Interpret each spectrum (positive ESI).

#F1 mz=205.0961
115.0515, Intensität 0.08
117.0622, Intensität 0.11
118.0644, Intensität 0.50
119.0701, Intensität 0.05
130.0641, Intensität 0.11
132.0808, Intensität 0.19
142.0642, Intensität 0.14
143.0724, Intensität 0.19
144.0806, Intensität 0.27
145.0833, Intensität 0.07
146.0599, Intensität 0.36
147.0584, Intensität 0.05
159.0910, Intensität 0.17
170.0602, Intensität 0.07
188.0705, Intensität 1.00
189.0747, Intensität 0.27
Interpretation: Putatively Tryptophan (C11H12N2O2, [M+H]+): NC(Cc1c[nH]c2ccccc12)C(=O)O. Belongs to Organoheterocyclic compounds / Indoles and derivatives. RT 94 s.
Peak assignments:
115.0515 C4H7N2O2+ (C7H6 lost)
118.0644 C8H8N+ (C3H5NO2 lost)
130.0641 C9H8N+ indolylmethyl (quinolinium)
132.0808 C9H10N+ (C2H3NO2 lost)
142.0642 C10H8N+ (CH5NO2 lost)
144.0806 C10H10N+ (CH3NO2 lost)
146.0599 C9H8NO+ (C2H5NO lost)
159.0910 C10H11N2+ tryptophan immonium
170.0602 C11H8NO+ (H2O + NH3 lost)
188.0705 C11H10NO2+ (NH3 lost)

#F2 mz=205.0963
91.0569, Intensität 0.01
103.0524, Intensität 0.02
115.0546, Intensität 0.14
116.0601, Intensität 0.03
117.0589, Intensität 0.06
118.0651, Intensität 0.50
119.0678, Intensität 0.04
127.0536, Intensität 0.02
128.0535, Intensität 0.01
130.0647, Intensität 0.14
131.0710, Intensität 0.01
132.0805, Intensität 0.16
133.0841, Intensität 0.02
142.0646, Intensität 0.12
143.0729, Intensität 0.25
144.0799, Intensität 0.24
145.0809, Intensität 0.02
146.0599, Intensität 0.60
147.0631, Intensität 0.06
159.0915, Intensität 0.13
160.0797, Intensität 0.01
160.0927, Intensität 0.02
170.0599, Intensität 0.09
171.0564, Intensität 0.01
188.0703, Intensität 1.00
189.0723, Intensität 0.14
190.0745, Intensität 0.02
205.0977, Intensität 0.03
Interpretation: Putatively Tryptophan (C11H12N2O2, [M+H]+): NC(Cc1c[nH]c2ccccc12)C(=O)O. Class: Organoheterocyclic compounds / Indoles and derivatives. RT 117 s.
Peak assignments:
115.0546 C9H7+ (C2H6N2O2 lost)
118.0651 C8H8N+ (C3H5NO2 lost)
130.0647 C9H8N+ indolylmethyl (quinolinium)
132.0805 C9H10N+ (C2H3NO2 lost)
142.0646 C10H8N+ (CH5NO2 lost)
144.0799 C10H10N+ (CH3NO2 lost)
146.0599 C9H8NO+ (C2H5NO lost)
159.0915 C10H11N2+ tryptophan immonium
170.0599 C11H8NO+ (H2O + NH3 lost)
188.0703 C11H10NO2+ (NH3 lost)
205.0977 precursor

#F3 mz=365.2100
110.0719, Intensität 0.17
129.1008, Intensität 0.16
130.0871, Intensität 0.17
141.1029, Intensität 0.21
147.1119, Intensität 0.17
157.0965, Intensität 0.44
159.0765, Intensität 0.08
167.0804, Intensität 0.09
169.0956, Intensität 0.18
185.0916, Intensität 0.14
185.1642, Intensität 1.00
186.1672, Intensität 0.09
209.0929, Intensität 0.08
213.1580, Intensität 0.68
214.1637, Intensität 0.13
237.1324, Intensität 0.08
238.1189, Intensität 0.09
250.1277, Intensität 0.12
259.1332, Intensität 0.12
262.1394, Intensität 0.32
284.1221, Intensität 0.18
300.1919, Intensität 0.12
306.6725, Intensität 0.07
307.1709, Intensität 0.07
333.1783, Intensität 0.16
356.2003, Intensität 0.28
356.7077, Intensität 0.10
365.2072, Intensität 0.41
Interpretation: No annotation. RT 159 s.

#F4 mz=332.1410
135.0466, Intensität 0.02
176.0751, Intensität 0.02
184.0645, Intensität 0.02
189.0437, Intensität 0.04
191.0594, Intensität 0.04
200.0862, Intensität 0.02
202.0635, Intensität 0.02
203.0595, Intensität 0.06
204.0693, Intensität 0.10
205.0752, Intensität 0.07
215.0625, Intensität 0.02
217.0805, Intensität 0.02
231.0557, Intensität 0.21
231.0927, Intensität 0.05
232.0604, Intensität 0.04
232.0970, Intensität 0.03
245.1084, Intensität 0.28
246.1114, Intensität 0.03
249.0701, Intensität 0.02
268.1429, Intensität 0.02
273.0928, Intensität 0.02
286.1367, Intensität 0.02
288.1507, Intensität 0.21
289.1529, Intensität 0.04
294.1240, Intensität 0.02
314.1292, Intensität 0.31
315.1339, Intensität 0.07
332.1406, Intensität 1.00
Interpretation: Likely formula C17H18FN3O3 ([M+H]+, ion C17H19FN3O3+). Likely class: Quinolines and derivatives. Confidence 0.99. RT 207 s.
Peak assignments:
191.0594 C10H8FN2O+ (C7H11NO2 lost)
200.0862 C13H11FN+ (C4H8N2O3 lost)
215.0625 C12H8FN2O+ (C5H11NO2 lost)
231.0557 C12H8FN2O2+ (C5H11NO lost)
232.0970 C13H14NO3+ (C4H5FN2 lost)
273.0928 C16H14FO3+ (CH5N3 lost)
286.1367 C16H17FN3O+ (CH2O2 lost)
288.1507 C16H19FN3O+ (CO2 lost)
314.1292 C17H17FN3O2+ (H2O lost)
332.1406 precursor

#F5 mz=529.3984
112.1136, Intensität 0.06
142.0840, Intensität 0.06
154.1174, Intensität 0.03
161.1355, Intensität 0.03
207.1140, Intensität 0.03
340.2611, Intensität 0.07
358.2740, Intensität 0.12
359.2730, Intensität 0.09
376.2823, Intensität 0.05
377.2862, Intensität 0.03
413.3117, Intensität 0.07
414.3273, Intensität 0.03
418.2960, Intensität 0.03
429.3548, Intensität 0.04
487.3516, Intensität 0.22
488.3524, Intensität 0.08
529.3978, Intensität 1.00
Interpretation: C32H53N2O4, seen as [M]+; assigned to Rocuronium, C=CC[N+]1(C2CC3C4CCC5CC(O)C(N6CCOCC6)CC5(C)C4CCC3(C)C2OC(C)=O)CCCC1. Likely class: Steroids and steroid derivatives. Confidence 0.91. RT 227 s.
Peak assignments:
207.1140 C11H15N2O2+
340.2611 C23H34NO+ (C9H19NO3 lost)
358.2740 C23H36NO2+ (C9H17NO2 lost)
376.2823 C23H38NO3+ (C9H15NO lost)
413.3117 C26H41N2O2+ (C6H12O2 lost)
418.2960 C25H40NO4+ (C7H13N lost)
487.3516 C29H47N2O4+ (C3H6 lost)
529.3978 precursor
Possible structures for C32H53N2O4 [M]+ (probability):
Rocuronium, C=CC[N+]1(C2CC3C4CCC5CC(O)C(N6CCOCC6)CC5(C)C4CCC3(C)C2OC(C)=O)CCCC1: 91%
not listed: 9%

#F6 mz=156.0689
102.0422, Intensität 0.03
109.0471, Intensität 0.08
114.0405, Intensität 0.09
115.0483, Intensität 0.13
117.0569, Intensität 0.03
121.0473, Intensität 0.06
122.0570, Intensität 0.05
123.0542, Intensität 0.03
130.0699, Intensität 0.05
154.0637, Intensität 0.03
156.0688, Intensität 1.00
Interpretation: Unassigned. RT 234 s.

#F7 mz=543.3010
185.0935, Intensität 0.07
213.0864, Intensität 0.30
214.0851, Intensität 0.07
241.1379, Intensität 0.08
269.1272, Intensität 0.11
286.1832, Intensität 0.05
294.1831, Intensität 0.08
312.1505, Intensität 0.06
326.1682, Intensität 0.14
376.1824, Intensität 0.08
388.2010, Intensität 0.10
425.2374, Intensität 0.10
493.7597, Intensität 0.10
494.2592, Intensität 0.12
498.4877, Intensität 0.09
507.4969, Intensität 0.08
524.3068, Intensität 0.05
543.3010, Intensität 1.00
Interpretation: Not annotated. RT 241 s.

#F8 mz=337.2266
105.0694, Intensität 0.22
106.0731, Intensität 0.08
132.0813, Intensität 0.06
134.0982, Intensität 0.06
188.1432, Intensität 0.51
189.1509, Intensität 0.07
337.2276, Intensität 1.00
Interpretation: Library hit: CCC(=O)N(c1ccccc1)C1CCN(CCc2ccccc2)CC1; C22H28N2O; [M+H]+. (Piperidines). RT 283 s.
Peak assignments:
105.0694 C8H9+
132.0813 C9H10N+
188.1432 C13H18N+ (C9H11NO lost)
337.2276 precursor

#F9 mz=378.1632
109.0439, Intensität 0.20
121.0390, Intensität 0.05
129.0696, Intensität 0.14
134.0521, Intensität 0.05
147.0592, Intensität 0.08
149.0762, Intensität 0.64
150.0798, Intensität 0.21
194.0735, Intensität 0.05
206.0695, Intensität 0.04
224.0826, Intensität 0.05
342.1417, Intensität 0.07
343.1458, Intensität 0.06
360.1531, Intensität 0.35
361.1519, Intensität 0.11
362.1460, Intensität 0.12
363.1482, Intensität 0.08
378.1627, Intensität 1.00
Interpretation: Neutral formula C21H25ClFNO2 ([M+H]+); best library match Reduced haloperidol, SMILES OC(CCCN1CCC(O)(c2ccc(Cl)cc2)CC1)c1ccc(F)cc1. RT 290 s.
Peak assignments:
109.0439 C7H6F+ fluorobenzyl
147.0592 C10H8F+
149.0762 C10H10F+
342.1417 C21H22ClFN+ (2 H2O lost)
343.1458 C21H24ClO2+ (H2FN lost)
360.1531 C21H24ClFNO+ (H2O lost)
378.1627 precursor

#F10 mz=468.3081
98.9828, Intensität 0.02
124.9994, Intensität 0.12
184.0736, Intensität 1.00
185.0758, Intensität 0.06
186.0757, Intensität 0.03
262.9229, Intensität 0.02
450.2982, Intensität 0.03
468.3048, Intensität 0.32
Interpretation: Ion formula C22H47NO7P+; adduct and structure open. Likely class: Glycerophospholipids. Confidence 1.00. RT 411 s.

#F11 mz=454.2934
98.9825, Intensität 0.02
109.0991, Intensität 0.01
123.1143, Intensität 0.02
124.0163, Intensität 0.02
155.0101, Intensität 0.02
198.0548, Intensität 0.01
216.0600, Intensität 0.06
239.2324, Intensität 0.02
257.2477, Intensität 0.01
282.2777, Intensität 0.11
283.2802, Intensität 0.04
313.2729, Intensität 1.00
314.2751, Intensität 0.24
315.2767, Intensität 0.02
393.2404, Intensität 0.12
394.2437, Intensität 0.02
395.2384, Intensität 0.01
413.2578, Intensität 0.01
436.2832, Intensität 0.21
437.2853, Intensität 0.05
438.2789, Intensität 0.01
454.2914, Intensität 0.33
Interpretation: Level 3: LPE 16:0 | C21H44NO7P | [M+H]+. RT 460 s.
Peak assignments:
282.2777 C18H36NO+ (C3H9O6P lost)
313.2729 C19H37O3+ (C2H8NO4P lost)
393.2404 C19H38O6P+ (C2H7NO lost)
436.2832 C21H43NO6P+ (H2O lost)
454.2914 precursor

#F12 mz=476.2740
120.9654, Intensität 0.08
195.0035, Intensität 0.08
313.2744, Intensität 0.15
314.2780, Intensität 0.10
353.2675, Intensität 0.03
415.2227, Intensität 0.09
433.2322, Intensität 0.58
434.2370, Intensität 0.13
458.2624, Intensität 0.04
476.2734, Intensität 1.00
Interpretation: LPE 16:0, C21H44NO7P, [M+Na]+ (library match). Branching and the place of the chain on the backbone are not determined. Belongs to lysophosphatidylethanolamine. RT 460 s.
Peak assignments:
313.2744 C19H37O3+ (C2H7NNaO4P lost)
353.2675 C19H38NaO4+ (C2H6NO3P lost)
415.2227 C19H37NaO6P+ (C2H7NO lost)
433.2322 C19H39NaO7P+ (C2H5N lost)
458.2624 C21H42NNaO6P+ (H2O lost)
476.2734 precursor

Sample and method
Organism or sample type: Homo sapiens
Instrument: maXis
Material: lung tissue
Extract: ethyl acetate:methanol:water 2:2:1
Clinical group: cystic fibrosis
Data set: Cystic Fibrosis Human lung tissue
